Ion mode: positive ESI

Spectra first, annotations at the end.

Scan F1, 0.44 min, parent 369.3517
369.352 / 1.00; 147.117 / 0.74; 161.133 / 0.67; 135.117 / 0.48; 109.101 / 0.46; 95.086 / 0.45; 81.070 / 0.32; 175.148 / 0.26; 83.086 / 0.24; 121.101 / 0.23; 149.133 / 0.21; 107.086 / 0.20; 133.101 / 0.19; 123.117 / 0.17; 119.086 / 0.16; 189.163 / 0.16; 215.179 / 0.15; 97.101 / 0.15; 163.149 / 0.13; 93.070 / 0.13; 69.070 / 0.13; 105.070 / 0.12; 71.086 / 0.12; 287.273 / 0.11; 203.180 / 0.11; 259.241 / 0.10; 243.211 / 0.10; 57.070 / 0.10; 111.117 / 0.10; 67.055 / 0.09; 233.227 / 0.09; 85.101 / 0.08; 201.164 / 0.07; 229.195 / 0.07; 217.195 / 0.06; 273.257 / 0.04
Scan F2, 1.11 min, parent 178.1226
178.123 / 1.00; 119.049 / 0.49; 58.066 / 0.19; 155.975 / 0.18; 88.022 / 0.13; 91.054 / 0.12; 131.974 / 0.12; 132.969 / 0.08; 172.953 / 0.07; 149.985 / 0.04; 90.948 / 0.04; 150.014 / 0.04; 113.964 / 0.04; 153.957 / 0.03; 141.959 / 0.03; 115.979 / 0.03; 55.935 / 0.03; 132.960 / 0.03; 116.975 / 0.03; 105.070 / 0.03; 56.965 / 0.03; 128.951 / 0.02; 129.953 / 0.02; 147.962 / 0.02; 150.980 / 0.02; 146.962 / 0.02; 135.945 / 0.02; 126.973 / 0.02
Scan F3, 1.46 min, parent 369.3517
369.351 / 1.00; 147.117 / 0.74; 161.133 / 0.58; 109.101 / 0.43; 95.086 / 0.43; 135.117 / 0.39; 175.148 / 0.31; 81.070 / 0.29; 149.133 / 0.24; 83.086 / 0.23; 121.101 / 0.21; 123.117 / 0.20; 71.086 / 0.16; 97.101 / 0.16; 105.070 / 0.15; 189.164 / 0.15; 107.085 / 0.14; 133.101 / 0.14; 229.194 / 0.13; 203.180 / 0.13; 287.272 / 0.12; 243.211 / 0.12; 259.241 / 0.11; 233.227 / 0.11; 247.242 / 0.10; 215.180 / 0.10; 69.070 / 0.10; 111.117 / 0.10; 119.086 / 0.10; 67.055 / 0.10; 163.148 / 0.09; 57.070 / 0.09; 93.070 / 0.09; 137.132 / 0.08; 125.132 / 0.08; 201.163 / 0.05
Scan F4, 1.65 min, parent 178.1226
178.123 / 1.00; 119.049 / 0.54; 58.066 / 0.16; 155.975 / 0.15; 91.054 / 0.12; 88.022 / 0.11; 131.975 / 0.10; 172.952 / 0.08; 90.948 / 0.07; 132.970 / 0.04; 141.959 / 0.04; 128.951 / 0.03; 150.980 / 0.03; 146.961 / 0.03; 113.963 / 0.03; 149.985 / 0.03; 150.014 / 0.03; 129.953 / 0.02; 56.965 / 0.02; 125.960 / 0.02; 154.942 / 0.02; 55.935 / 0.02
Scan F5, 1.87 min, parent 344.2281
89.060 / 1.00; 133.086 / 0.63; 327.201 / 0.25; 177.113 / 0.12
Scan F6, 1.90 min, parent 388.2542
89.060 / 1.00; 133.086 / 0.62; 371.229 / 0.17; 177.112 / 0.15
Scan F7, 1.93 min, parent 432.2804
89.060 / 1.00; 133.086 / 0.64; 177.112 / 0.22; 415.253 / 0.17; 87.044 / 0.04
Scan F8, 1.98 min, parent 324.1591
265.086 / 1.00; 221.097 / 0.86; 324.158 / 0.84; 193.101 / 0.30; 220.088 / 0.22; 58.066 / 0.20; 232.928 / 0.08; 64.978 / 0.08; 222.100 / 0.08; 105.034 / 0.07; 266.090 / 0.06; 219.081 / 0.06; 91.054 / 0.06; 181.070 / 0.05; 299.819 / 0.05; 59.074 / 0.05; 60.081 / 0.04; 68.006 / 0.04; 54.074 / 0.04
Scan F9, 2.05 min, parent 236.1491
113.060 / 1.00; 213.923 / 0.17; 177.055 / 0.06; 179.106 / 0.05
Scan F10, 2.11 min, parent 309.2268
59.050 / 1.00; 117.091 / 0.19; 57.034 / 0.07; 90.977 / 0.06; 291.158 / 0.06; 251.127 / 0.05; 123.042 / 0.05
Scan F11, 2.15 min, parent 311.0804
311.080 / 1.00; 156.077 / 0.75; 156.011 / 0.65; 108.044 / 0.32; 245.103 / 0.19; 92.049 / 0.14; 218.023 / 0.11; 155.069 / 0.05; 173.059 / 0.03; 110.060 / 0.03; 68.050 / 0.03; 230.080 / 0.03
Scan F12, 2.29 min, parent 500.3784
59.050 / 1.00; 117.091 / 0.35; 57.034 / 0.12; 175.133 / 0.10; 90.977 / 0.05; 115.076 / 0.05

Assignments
F1 (369.3517): Composition C27H45+; not identified further. Likely class: Steroids and steroid derivatives. Estimated probability 1.00.
Annotated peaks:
57.070 = C4H9+
67.055 = C5H7+
69.070 = C5H9+
71.086 = C5H11+
81.070 = C6H9+
83.086 = C6H11+
85.101 = C6H13+
93.070 = C7H9+
95.086 = C7H11+
97.101 = C7H13+
105.070 = C8H9+
107.086 = C8H11+
109.101 = C8H13+
111.117 = C8H15+
119.086 = C9H11+
121.101 = C9H13+
123.117 = C9H15+
133.101 = C10H13+
135.117 = C10H15+
147.117 = C11H15+
149.133 = C11H17+
161.133 = C12H17+
163.149 = C12H19+
175.148 = C13H19+
189.163 = C14H21+
201.164 = C15H21+
203.180 = C15H23+
215.179 = C16H23+
217.195 = C16H25+
229.195 = C17H25+
233.227 = C17H29+
243.211 = C18H27+
259.241 = C19H31+
273.257 = C20H33+ loss of C7H12
287.273 = C21H35+ loss of C6H10
369.352 = precursor
F2 (178.1226): Composition C11H16NO+; not identified further.
Candidates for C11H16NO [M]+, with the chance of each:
(2-formylphenyl)methyl-trimethylazanium, C[N+](C)(C)Cc1ccccc1C=O, p=0.29
(3-formylphenyl)methyl-trimethylazanium, C[N+](C)(C)Cc1cccc(C=O)c1, p=0.23
trimethyl(phenacyl)azanium, C[N+](C)(C)CC(=O)c1ccccc1, p=0.12
(4-formylphenyl)methyl-trimethylazanium, C[N+](C)(C)Cc1ccc(C=O)cc1, p=0.04
other, p=0.32
Annotated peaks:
58.066 = C3H8N+
91.054 = C7H7+ loss of C4H9NO
105.070 = C8H9+ loss of C3H7NO
119.049 = C8H7O+ loss of C3H9N
178.123 = precursor
F3 (369.3517): Composition C27H45+; not identified further. Likely class: Steroids and steroid derivatives. Estimated probability 1.00.
Annotated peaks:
57.070 = C4H9+
67.055 = C5H7+
69.070 = C5H9+
71.086 = C5H11+
81.070 = C6H9+
83.086 = C6H11+
93.070 = C7H9+
95.086 = C7H11+
97.101 = C7H13+
105.070 = C8H9+
107.085 = C8H11+
109.101 = C8H13+
111.117 = C8H15+
119.086 = C9H11+
121.101 = C9H13+
123.117 = C9H15+
125.132 = C9H17+
133.101 = C10H13+
135.117 = C10H15+
137.132 = C10H17+
147.117 = C11H15+
149.133 = C11H17+
161.133 = C12H17+
163.148 = C12H19+
175.148 = C13H19+
189.164 = C14H21+
201.163 = C15H21+
203.180 = C15H23+
215.180 = C16H23+
233.227 = C17H29+
243.211 = C18H27+
247.242 = C18H31+
259.241 = C19H31+
287.272 = C21H35+ loss of C6H10
369.351 = precursor
F4 (178.1226): Composition C11H16NO+; not identified further. Estimated probability 1.00.
Candidates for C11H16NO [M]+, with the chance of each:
(2-formylphenyl)methyl-trimethylazanium, C[N+](C)(C)Cc1ccccc1C=O, p=0.14
trimethyl(phenacyl)azanium, C[N+](C)(C)CC(=O)c1ccccc1, p=0.14
(3-formylphenyl)methyl-trimethylazanium, C[N+](C)(C)Cc1cccc(C=O)c1, p=0.11
(4-formylphenyl)methyl-trimethylazanium, C[N+](C)(C)Cc1ccc(C=O)cc1, p=0.07
other, p=0.54
Annotated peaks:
58.066 = C3H8N+
91.054 = C7H7+ loss of C4H9NO
119.049 = C8H7O+ loss of C3H9N
178.123 = precursor
F5 (344.2281): Best structure, with high confidence: heptaethylene glycol, OCCOCCOCCOCCOCCOCCOCCO (C14H30O8, [M+NH4]+). Likely class: Organooxygen compounds. Estimated probability 0.96.
Candidates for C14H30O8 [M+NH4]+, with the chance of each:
heptaethylene glycol, OCCOCCOCCOCCOCCOCCOCCO, p=0.96
other, p=0.04
Annotated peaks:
89.060 = C4H9O2+
133.086 = C6H13O3+
177.113 = C8H17O4+
327.201 = C14H31O8+ loss of NH3
F6 (388.2542): [M+NH4]+ of C16H34O9: Octaethylene glycol, OCCOCCOCCOCCOCCOCCOCCOCCO, or an isomer much like it. Likely class: Organooxygen compounds. Estimated probability 0.92.
Candidates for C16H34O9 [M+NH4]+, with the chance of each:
Octaethylene glycol, OCCOCCOCCOCCOCCOCCOCCOCCO, p=0.45
other, p=0.55
Annotated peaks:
89.060 = C4H9O2+
133.086 = C6H13O3+
177.112 = C8H17O4+
371.229 = C16H35O9+ loss of NH3
F7 (432.2804): [M+NH4]+ of C18H38O10: Nonaethylene glycol, OCCOCCOCCOCCOCCOCCOCCOCCOCCO, or an isomer much like it. Likely class: Organooxygen compounds.
Candidates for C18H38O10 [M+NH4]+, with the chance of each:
Nonaethylene glycol, OCCOCCOCCOCCOCCOCCOCCOCCOCCO, p=0.44
other, p=0.56
Annotated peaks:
87.044 = C4H7O2+
89.060 = C4H9O2+
133.086 = C6H13O3+
177.112 = C8H17O4+
415.253 = C18H39O10+ loss of NH3
F8 (324.1591): Composition C20H22NO3+; not identified further. Estimated probability 1.00.
Annotated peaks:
58.066 = C3H8N+
60.081 = C3H10N+
91.054 = C7H7+
105.034 = C7H5O+
193.101 = C15H13+
219.081 = C16H11O+
220.088 = C16H12O+•
221.097 = C16H13O+
265.086 = C17H13O3+ loss of C3H9N
324.158 = precursor
F9 (236.1491): C10H22NO5+; most likely C10H18O5 as [M+NH4]+. No structure assigned. Estimated probability 0.96.
Candidates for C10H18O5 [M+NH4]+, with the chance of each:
2-[2-(2-hydroxyethoxy)ethoxy]ethyl 2-methylprop-2-enoate, C=C(C)C(=O)OCCOCCOCCO, p=0.09
O=C(OCCOCCOCCO)C1CC1 (in silico), p=0.03
other, p=0.88
Annotated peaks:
113.060 = C6H9O2+
F10 (309.2268): C15H33O6+; most likely C15H32O6 as [M+H]+. No structure assigned. Likely class: Organooxygen compounds.
Candidates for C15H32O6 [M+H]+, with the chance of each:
PPG (5), CC(O)COC(C)COC(C)COC(C)COC(C)CO, p=0.28
CC(O)COCC(C)OC(C)COCC(C)OC(C)CO, p=0.08
CC(O)COC(C)COCC(C)OCC(C)OCC(C)O, p=0.04
OCCCOCCCOCCCOCCCOCCCO, p=0.03
other, p=0.57
Annotated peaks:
57.034 = C3H5O+
59.050 = C3H7O+
117.091 = C6H13O2+
F11 (311.0804): Putatively Sulfadimethoxine (C12H14N4O4S, [M+H]+): COc1cc(NS(=O)(=O)c2ccc(N)cc2)nc(OC)n1 Could also be Sulfadoxine (COc1ncnc(NS(=O)(=O)c2ccc(N)cc2)c1OC). Class: Benzenoids > Benzene and substituted derivatives.
Annotated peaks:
92.049 = C6H6N+
108.044 = C6H6NO+
110.060 = C6H8NO+
156.011 = C6H6NO2S+
156.077 = C6H10N3O2+
218.023 = C6H8N3O4S+ loss of C6H7N
245.103 = C12H13N4O2+ loss of H2O2S
311.080 = precursor
F12 (500.3784): [M+NH4]+ of C24H50O9: PPG (8), CC(O)COC(C)COC(C)COC(C)COC(C)COC(C)COC(C)COC(C)CO, or an isomer much like it. Likely class: Organooxygen compounds. Estimated probability 0.98.
Candidates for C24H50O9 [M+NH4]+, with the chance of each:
PPG (8), CC(O)COC(C)COC(C)COC(C)COC(C)COC(C)COC(C)COC(C)CO, p=0.36
CC(O)COC(C)COC(C)COC(C)COCC(C)OCC(C)OCC(C)OCC(C)O, p=0.06
other, p=0.58
Annotated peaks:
57.034 = C3H5O+
59.050 = C3H7O+
115.076 = C6H11O2+
117.091 = C6H13O2+
175.133 = C9H19O3+
